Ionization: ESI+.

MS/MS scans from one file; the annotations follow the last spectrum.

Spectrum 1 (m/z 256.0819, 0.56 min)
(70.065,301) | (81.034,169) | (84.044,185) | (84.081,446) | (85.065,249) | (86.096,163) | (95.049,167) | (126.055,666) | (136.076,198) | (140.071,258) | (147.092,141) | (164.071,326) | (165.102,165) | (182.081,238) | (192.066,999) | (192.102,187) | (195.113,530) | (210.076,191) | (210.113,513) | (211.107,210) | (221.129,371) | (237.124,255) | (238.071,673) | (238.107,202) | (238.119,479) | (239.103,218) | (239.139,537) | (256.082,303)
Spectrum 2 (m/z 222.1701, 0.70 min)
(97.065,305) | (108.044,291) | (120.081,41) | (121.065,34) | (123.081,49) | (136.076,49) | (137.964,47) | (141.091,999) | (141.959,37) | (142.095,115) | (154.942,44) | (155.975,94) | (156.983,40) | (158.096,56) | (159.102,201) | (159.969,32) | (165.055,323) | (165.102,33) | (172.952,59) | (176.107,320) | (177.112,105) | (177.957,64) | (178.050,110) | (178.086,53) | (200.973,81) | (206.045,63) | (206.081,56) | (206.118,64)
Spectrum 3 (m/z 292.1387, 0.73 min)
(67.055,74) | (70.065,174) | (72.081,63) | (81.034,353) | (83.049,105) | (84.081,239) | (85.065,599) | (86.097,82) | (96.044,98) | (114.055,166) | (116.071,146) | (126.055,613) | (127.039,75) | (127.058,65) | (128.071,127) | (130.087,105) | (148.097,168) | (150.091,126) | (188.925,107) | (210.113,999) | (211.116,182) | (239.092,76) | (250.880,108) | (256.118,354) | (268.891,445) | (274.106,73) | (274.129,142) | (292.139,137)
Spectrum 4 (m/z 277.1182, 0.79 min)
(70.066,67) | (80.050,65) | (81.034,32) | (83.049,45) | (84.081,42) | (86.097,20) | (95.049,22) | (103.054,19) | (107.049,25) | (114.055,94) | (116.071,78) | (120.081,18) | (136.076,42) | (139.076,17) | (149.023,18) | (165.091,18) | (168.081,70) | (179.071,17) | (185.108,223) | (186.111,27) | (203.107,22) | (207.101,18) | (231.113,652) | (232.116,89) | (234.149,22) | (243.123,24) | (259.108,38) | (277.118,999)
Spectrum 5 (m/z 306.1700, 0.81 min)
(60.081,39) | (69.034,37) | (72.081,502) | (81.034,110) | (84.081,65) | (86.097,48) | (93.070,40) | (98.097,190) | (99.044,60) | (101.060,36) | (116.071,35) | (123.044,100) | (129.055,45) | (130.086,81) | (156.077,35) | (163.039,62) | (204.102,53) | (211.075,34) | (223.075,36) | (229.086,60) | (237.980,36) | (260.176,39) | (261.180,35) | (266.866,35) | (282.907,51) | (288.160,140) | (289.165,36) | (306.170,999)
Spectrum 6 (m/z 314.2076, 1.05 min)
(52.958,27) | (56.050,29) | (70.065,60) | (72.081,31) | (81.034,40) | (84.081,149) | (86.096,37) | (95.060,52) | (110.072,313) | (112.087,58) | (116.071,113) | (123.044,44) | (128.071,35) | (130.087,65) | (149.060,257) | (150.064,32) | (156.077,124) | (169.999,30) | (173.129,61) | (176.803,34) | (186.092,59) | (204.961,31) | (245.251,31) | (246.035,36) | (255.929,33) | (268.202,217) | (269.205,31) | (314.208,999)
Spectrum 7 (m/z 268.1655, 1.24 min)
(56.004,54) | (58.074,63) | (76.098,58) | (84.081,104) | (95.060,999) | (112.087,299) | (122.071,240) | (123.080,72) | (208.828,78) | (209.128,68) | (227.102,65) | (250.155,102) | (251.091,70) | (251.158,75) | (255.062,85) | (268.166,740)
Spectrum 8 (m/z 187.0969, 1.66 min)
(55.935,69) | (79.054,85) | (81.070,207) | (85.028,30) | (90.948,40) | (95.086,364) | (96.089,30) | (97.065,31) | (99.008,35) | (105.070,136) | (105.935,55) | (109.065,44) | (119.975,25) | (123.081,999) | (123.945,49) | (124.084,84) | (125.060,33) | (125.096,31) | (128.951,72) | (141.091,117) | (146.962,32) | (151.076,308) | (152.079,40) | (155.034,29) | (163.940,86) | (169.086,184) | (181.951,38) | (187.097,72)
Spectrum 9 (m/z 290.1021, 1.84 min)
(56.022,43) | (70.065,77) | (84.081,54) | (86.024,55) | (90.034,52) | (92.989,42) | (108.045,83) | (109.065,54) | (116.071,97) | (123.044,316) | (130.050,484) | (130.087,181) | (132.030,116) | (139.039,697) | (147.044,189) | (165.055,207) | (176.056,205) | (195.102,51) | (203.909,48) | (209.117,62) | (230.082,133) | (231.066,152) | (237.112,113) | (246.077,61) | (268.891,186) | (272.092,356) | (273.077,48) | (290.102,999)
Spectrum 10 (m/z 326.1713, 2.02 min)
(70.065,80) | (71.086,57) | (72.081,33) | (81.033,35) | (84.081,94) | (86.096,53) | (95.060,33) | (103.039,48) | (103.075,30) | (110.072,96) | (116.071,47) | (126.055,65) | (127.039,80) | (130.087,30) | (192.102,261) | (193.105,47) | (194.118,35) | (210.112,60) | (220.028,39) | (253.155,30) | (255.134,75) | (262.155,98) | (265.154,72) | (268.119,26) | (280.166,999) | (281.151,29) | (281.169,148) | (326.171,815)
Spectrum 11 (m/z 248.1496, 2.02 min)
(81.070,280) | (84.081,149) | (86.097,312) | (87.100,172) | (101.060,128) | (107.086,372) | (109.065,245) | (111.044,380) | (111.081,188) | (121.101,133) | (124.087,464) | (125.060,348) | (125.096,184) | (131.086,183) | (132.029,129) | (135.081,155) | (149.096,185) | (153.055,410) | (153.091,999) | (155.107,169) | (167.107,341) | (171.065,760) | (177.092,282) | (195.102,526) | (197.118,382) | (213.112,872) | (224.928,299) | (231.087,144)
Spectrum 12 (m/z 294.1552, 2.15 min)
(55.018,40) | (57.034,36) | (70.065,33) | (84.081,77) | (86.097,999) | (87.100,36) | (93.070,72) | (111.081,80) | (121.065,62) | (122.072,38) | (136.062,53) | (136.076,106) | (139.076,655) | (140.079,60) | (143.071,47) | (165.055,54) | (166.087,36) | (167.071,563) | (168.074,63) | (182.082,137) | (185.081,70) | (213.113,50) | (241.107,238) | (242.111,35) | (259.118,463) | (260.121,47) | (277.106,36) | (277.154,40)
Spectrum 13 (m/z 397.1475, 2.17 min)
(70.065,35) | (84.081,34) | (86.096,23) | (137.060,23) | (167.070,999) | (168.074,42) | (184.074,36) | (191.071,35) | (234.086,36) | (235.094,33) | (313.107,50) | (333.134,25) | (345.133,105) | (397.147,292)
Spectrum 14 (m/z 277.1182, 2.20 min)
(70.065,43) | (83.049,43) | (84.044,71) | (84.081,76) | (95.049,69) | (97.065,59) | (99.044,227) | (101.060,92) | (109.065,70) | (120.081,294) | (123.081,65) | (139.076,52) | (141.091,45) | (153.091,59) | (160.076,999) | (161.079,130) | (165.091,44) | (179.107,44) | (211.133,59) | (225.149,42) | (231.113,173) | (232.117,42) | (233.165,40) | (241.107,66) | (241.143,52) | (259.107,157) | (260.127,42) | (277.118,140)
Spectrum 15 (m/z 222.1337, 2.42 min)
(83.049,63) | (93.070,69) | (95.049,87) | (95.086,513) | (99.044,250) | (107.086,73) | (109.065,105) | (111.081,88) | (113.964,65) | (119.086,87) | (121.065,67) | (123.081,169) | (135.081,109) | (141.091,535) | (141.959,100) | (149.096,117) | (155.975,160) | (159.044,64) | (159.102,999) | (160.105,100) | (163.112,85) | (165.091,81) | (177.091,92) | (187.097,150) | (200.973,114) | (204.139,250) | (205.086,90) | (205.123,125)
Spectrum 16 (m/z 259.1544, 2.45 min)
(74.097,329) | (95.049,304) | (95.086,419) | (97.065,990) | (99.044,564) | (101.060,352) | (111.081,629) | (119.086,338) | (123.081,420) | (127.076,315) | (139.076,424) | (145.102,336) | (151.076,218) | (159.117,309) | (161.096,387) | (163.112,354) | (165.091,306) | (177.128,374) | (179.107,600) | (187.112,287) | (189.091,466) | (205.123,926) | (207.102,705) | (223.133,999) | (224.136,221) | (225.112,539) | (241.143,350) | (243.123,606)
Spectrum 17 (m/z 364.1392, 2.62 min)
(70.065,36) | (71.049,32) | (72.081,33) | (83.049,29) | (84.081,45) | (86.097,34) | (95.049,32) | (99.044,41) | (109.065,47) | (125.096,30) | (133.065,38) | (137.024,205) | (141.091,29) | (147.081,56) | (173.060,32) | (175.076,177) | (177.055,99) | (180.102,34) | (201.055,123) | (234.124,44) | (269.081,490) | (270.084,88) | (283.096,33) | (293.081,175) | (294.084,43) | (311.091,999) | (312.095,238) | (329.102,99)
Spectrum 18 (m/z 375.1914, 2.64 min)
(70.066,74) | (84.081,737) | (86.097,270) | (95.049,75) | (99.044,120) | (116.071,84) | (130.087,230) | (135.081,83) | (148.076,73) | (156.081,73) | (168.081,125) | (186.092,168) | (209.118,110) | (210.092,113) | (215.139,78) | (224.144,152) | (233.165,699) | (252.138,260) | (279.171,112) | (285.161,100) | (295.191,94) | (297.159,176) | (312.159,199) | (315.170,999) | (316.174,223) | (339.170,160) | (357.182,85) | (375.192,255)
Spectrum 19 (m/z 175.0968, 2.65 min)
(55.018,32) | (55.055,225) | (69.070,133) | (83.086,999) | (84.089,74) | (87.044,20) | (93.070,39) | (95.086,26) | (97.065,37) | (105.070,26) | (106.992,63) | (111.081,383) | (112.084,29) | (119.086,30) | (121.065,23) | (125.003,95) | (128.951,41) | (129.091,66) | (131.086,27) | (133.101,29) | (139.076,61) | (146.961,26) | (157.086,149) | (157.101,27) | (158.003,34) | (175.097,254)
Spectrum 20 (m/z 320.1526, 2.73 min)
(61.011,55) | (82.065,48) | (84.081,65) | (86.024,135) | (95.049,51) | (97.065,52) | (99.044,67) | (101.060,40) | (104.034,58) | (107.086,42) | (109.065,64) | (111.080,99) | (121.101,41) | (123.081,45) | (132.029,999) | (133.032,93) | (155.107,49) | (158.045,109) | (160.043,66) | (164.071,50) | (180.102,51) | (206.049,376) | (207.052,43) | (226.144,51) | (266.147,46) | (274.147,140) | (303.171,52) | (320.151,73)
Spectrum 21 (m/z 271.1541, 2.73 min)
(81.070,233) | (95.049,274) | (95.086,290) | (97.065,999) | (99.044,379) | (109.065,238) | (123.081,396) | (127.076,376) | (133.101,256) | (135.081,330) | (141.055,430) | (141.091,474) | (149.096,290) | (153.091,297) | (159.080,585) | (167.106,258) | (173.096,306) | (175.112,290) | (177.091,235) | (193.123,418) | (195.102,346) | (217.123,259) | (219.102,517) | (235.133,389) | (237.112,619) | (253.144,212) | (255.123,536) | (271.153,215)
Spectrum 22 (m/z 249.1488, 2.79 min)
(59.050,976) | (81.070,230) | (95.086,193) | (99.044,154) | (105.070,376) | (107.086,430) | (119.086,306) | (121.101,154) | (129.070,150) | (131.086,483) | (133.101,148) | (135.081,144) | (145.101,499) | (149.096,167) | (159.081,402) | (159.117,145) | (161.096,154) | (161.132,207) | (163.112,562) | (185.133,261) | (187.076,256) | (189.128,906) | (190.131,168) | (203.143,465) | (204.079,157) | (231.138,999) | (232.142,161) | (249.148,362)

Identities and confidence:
1 (256.0819): Ion C11H14NO6+, likely [M+H]+ of C11H13NO6; structure open.
Fragment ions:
  70.065 C4H8N+
  81.034 C5H5O+
  84.044 C4H6NO+
  84.081 C5H10N+
  85.065 C5H9O+
  95.049 C6H7O+
  126.055 C6H8NO2+
  136.076 C8H10NO+
  140.071 C7H10NO2+
  164.071 C9H10NO2+
  182.081 C9H12NO3+
  192.066 C10H10NO3+
  210.076 C10H12NO4+
  238.071 C11H12NO5+
  256.082 precursor
Ranked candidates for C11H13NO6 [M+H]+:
  2-(3,4-dimethyl-2,5-dioxopyrrol-1-yl)pentanedioic acid, CC1=C(C)C(=O)N(C(CCC(=O)O)C(=O)O)C1=O, p=11%
  not listed, p=89%
2 (222.1701): Ion C10H24NO4+, likely [M+NH4]+ of C10H20O4; structure open.
Fragment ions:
  97.065 C6H9O+
  123.081 C8H11O+
  141.091 C8H13O2+
  159.102 C8H15O3+
3 (292.1387): Ion C12H22NO7+, likely [M+H]+ of C12H21NO7; structure open.
Fragment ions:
  67.055 C5H7+
  70.065 C4H8N+
  72.081 C4H10N+
  81.034 C5H5O+
  83.049 C5H7O+
  84.081 C5H10N+
  85.065 C5H9O+
  86.097 C5H12N+
  96.044 C5H6NO+
  114.055 C5H8NO2+
  116.071 C5H10NO2+
  126.055 C6H8NO2+
  127.039 C6H7O3+
  128.071 C6H10NO2+
  130.087 C6H12NO2+
  148.097 C6H14NO3+
  150.091 C9H12NO+
  210.113 C11H16NO3+
  239.092 C12H15O5+
  256.118 C12H18NO5+
  274.129 C12H20NO6+
  292.139 precursor
4 (277.1182): Ion C14H17N2O4+, likely [M+H]+ of C14H16N2O4; structure open.
Fragment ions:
  70.066 C4H8N+
  80.050 C5H6N+
  81.034 C5H5O+
  83.049 C5H7O+
  84.081 C5H10N+
  114.055 C5H8NO2+
  116.071 C5H10NO2+
  136.076 C8H10NO+
  168.081 C12H10N+
  185.108 C12H13N2+
  231.113 C13H15N2O2+
  259.108 C14H15N2O3+
  277.118 precursor
5 (306.1700): Ion formula C17H24NO4+; adduct and structure open.
Fragment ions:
  60.081 C3H10N+
  69.034 C4H5O+
  72.081 C4H10N+
  81.034 C5H5O+
  84.081 C5H10N+
  86.097 C5H12N+
  93.070 C7H9+
  98.097 C6H12N+
  99.044 C5H7O2+
  101.060 C5H9O2+
  116.071 C5H10NO2+
  123.044 C7H7O2+
  129.055 C6H9O3+
  130.086 C6H12NO2+
  163.039 C9H7O3+
  204.102 C12H14NO2+
  211.075 C14H11O2+
  229.086 C14H13O3+
  288.160 C17H22NO3+
  306.170 precursor
6 (314.2076): Ion formula C15H28N3O4+; adduct and structure open.
Fragment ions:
  56.050 C3H6N+
  70.065 C4H8N+
  72.081 C4H10N+
  81.034 C5H5O+
  84.081 C5H10N+
  86.096 C5H12N+
  95.060 C5H7N2+
  110.072 C5H8N3+
  112.087 C5H10N3+
  116.071 C5H10NO2+
  123.044 C7H7O2+
  128.071 C6H10NO2+
  130.087 C6H12NO2+
  149.060 C9H9O2+
  156.077 C6H10N3O2+
  173.129 C8H17N2O2+
  186.092 C12H12NO+
  268.202 C14H26N3O2+
  314.208 precursor
7 (268.1655): Ion C13H22N3O3+, likely [M+H]+ of C13H21N3O3; structure open.
Fragment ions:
  84.081 C5H10N+
  95.060 C5H7N2+
  112.087 C5H10N3+
  122.071 C6H8N3+
  123.080 C8H11O+
  209.128 C11H17N2O2+
  250.155 C13H20N3O2+
  268.166 precursor
Ranked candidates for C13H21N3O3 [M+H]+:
  O=C(O)CCCCCCC(=O)NCCc1cnc[nH]1 (in silico), p=18%
  not listed, p=82%
8 (187.0969): Level 3: related to the [M+H]+ ion of Azelaic acid, O=C(O)CCCCCCCC(=O)O, with -H2 (-2.0157 Da). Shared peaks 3, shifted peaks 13. That gives C9H14O4 ([M+H]+). The scaffold is a hypothesis.
Fragment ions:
  79.054 C6H7+
  81.070 C6H9+
  85.028 C4H5O2+
  95.086 C7H11+
  105.070 C8H9+
  109.065 C7H9O+
  123.081 C8H11O+
  125.096 C8H13O+
  141.091 C8H13O2+
  151.076 C9H11O2+
  169.086 C9H13O3+
  187.097 precursor
9 (290.1021): Ion formula C15H16NO5+; adduct and structure open.
Fragment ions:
  70.065 C4H8N+
  84.081 C5H10N+
  86.024 C3H4NO2+
  90.034 C6H4N+
  108.045 C6H6NO+
  109.065 C7H9O+
  116.071 C5H10NO2+
  123.044 C7H7O2+
  130.050 C5H8NO3+
  132.030 C4H6NO4+
  139.039 C7H7O3+
  147.044 C9H7O2+
  165.055 C9H9O3+
  176.056 C6H10NO5+
  230.082 C13H12NO3+
  231.066 C13H11O4+
  246.077 C13H12NO4+
  272.092 C15H14NO4+
  273.077 C15H13O5+
  290.102 precursor
10 (326.1713): Ion C15H24N3O5+, likely [M+H]+ of C15H23N3O5; structure open.
Fragment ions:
  70.065 C4H8N+
  71.086 C5H11+
  84.081 C5H10N+
  86.096 C5H12N+
  103.039 C4H7O3+
  110.072 C5H8N3+
  116.071 C5H10NO2+
  126.055 C6H8NO2+
  127.039 C6H7O3+
  192.102 C11H14NO2+
  210.112 C11H16NO3+
  255.134 C12H19N2O4+
  262.155 C14H20N3O2+
  265.154 C14H21N2O3+
  280.166 C14H22N3O3+
  326.171 precursor
11 (248.1496): Ion formula C11H22NO5+; adduct and structure open.
Fragment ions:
  81.070 C6H9+
  101.060 C5H9O2+
  107.086 C8H11+
  109.065 C7H9O+
  111.044 C6H7O2+
  111.081 C7H11O+
  121.101 C9H13+
  125.060 C7H9O2+
  125.096 C8H13O+
  131.086 C10H11+
  135.081 C9H11O+
  149.096 C10H13O+
  153.055 C8H9O3+
  153.091 C9H13O2+
  155.107 C9H15O2+
  167.107 C10H15O2+
  171.065 C8H11O4+
  177.092 C11H13O2+
  195.102 C11H15O3+
  213.112 C11H17O4+
12 (294.1552): Ion formula C12H24NO7+; adduct and structure open.
Fragment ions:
  93.070 C7H9+
  111.081 C7H11O+
  121.065 C8H9O+
  139.076 C8H11O2+
  143.071 C7H11O3+
  165.055 C9H9O3+
  167.071 C9H11O3+
  182.082 C9H12NO3+
  185.081 C9H13O4+
  213.113 C11H17O4+
  241.107 C12H17O5+
  259.118 C12H19O6+
13 (397.1475): Ion C17H26NaO9+, likely [M+Na]+ of C17H26O9; structure open.
Fragment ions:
  167.070 C9H11O3+
  397.147 precursor
Ranked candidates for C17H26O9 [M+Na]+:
  Dihydrosyringin, COc1cc(CCCO)cc(OC)c1OC1OC(CO)C(O)C(O)C1O, p=43%
  not listed, p=57%
14 (277.1182): Ion C14H17N2O4+, likely [M+H]+ of C14H16N2O4; structure open.
Fragment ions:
  70.065 C4H8N+
  83.049 C5H7O+
  84.044 C4H6NO+
  84.081 C5H10N+
  95.049 C6H7O+
  97.065 C6H9O+
  99.044 C5H7O2+
  101.060 C5H9O2+
  109.065 C7H9O+
  120.081 C8H10N+
  123.081 C8H11O+
  139.076 C8H11O2+
  141.091 C8H13O2+
  153.091 C9H13O2+
  160.076 C10H10NO+
  165.091 C10H13O2+
  179.107 C11H15O2+
  231.113 C13H15N2O2+
  259.107 C14H15N2O3+
  277.118 precursor
15 (222.1337): Ion C9H20NO5+, likely [M+NH4]+ of C9H16O5; structure open.
Fragment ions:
  83.049 C5H7O+
  93.070 C7H9+
  95.049 C6H7O+
  95.086 C7H11+
  99.044 C5H7O2+
  107.086 C8H11+
  109.065 C7H9O+
  111.081 C7H11O+
  121.065 C8H9O+
  123.081 C8H11O+
  141.091 C8H13O2+
  159.102 C8H15O3+
  187.097 C9H15O4+
16 (259.1544): Ion formula C13H23O5+; adduct and structure open.
Fragment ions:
  95.049 C6H7O+
  95.086 C7H11+
  97.065 C6H9O+
  99.044 C5H7O2+
  101.060 C5H9O2+
  111.081 C7H11O+
  119.086 C9H11+
  123.081 C8H11O+
  127.076 C7H11O2+
  139.076 C8H11O2+
  145.102 C11H13+
  159.117 C12H15+
  161.096 C11H13O+
  163.112 C11H15O+
  165.091 C10H13O2+
  177.128 C12H17O+
  179.107 C11H15O2+
  187.112 C13H15O+
  189.091 C12H13O2+
  205.123 C13H17O2+
  207.102 C12H15O3+
  223.133 C13H19O3+
  225.112 C12H17O4+
  241.143 C13H21O4+
  243.123 C12H19O5+
17 (364.1392): Ion C18H22NO7+, likely [M+NH4]+ of C18H18O7; structure open.
Fragment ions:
  99.044 C5H7O2+
  109.065 C7H9O+
  137.024 C7H5O3+
  147.081 C10H11O+
  175.076 C11H11O2+
  177.055 C10H9O3+
  201.055 C12H9O3+
  269.081 C16H13O4+
  293.081 C18H13O4+
  311.091 C18H15O5+
  329.102 C18H17O6+
18 (375.1914): Ion C20H27N2O5+, likely [M+H]+ of C20H26N2O5; structure open.
Fragment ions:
  70.066 C4H8N+
  84.081 C5H10N+
  86.097 C5H12N+
  95.049 C6H7O+
  99.044 C5H7O2+
  116.071 C5H10NO2+
  130.087 C6H12NO2+
  135.081 C9H11O+
  148.076 C9H10NO+
  156.081 C11H10N+
  168.081 C12H10N+
  186.092 C12H12NO+
  209.118 C12H17O3+
  210.092 C14H12NO+
  215.139 C10H19N2O3+
  224.144 C16H18N+
  233.165 C14H21N2O+
  252.138 C17H18NO+
  279.171 C15H23N2O3+
  285.161 C17H21N2O2+
  297.159 C18H21N2O2+
  312.159 C19H22NO3+
  315.170 C18H23N2O3+
  339.170 C20H23N2O3+
  357.182 C20H25N2O4+
  375.192 precursor
19 (175.0968): [M+H]+ of Suberic acid (C8H14O4); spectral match. O=C(O)CCCCCCC(=O)O Lipid shorthand: FA 8:1;O2.
Fragment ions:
  55.018 C3H3O+
  55.055 C4H7+
  69.070 C5H9+
  83.086 C6H11+
  93.070 C7H9+
  95.086 C7H11+
  97.065 C6H9O+
  111.081 C7H11O+
  121.065 C8H9O+
  129.091 C7H13O2+
  139.076 C8H11O2+
  157.086 C8H13O3+
  175.097 precursor
20 (320.1526): Ion C14H26NO5S+, likely [M+H]+ of C14H25NO5S; structure open.
Fragment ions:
  61.011 C2H5S+
  82.065 C5H8N+
  84.081 C5H10N+
  86.024 C3H4NO2+
  95.049 C6H7O+
  97.065 C6H9O+
  99.044 C5H7O2+
  104.034 C3H6NO3+
  107.086 C8H11+
  109.065 C7H9O+
  111.080 C7H11O+
  121.101 C9H13+
  123.081 C8H11O+
  132.029 C4H6NO4+
  155.107 C9H15O2+
  158.045 C6H8NO4+
  160.043 C6H10NO2S+
  164.071 C9H10NO2+
  180.102 C10H14NO2+
  206.049 C7H12NO4S+
  226.144 C12H20NO3+
  274.147 C13H24NO3S+
  320.151 precursor
Ranked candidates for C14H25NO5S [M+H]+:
  CCCCCC(=O)CC(NC(CCSC)C(=O)O)C(=O)O (in silico), p=17%
  not listed, p=83%
21 (271.1541): Formula only (level 4): ion C14H23O5+; adduct uncertain.
Fragment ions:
  81.070 C6H9+
  95.049 C6H7O+
  95.086 C7H11+
  97.065 C6H9O+
  99.044 C5H7O2+
  109.065 C7H9O+
  123.081 C8H11O+
  127.076 C7H11O2+
  133.101 C10H13+
  135.081 C9H11O+
  141.055 C7H9O3+
  141.091 C8H13O2+
  149.096 C10H13O+
  153.091 C9H13O2+
  159.080 C11H11O+
  167.106 C10H15O2+
  173.096 C12H13O+
  175.112 C12H15O+
  177.091 C11H13O2+
  193.123 C12H17O2+
  195.102 C11H15O3+
  217.123 C14H17O2+
  219.102 C13H15O3+
  235.133 C14H19O3+
  237.112 C13H17O4+
  253.144 C14H21O4+
  255.123 C13H19O5+
  271.153 precursor
22 (249.1488): Ion formula C15H21O3+; adduct and structure open.
Fragment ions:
  59.050 C3H7O+
  81.070 C6H9+
  95.086 C7H11+
  99.044 C5H7O2+
  105.070 C8H9+
  107.086 C8H11+
  119.086 C9H11+
  121.101 C9H13+
  129.070 C10H9+
  131.086 C10H11+
  133.101 C10H13+
  135.081 C9H11O+
  145.101 C11H13+
  149.096 C10H13O+
  159.081 C11H11O+
  159.117 C12H15+
  161.096 C11H13O+
  161.132 C12H17+
  163.112 C11H15O+
  185.133 C14H17+
  187.076 C12H11O2+
  189.128 C13H17O+
  203.143 C14H19O+
  231.138 C15H19O2+
  249.148 precursor
